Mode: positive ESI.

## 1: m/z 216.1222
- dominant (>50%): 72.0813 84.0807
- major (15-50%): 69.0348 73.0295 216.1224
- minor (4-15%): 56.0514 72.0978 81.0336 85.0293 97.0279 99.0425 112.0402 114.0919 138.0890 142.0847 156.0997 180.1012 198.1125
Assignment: Composition C10H18NO4+; not identified further. Confidence 0.93.
Assigned peaks: 216.1224: C10H18NO4+ precursor | 198.1125: C10H16NO3+ | 180.1012: C10H14NO2+ | 142.0847: C7H12NO2+ | 114.0919: C6H12NO+ | 112.0402: C5H6NO2+ | 97.0279: C5H5O2+ | 85.0293: C4H5O2+ | 84.0807: C5H10N+ | 81.0336: C5H5O+ | 73.0295: C3H5O2+ | 72.0813: C4H10N+

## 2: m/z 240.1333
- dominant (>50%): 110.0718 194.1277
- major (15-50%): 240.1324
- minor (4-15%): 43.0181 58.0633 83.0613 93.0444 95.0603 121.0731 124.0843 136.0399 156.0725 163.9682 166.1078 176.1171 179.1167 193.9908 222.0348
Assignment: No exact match. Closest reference: N-Acetylhistidine, CC(=O)NC(Cc1cnc[nH]1)C(=O)O ([M+H]+ 198.0873), shifted by +42.0470 (+C3H6). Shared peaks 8, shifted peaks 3. Likely C11H17N3O3, observed as [M+H]+. The scaffold is a hypothesis.
Assigned peaks: 240.1324: C11H18N3O3+ precursor | 194.1277: C10H16N3O+ | 176.1171: C10H14N3+ | 110.0718: C5H8N3+ | 95.0603: C5H7N2+ | 93.0444: C5H5N2+ | 83.0613: C4H7N2+ | 43.0181: C2H3O+

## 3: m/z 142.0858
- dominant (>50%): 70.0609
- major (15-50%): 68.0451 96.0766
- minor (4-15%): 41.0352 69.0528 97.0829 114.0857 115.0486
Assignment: No confident match or formula.

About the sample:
Organism or sample type: Homo sapiens
MS platform: 6545 Q-TOF LC/MS
Study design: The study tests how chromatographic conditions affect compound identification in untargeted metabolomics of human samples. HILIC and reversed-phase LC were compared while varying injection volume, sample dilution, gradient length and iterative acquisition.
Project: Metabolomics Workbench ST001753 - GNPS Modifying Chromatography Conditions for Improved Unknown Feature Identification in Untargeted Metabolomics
Keywords: GNPS
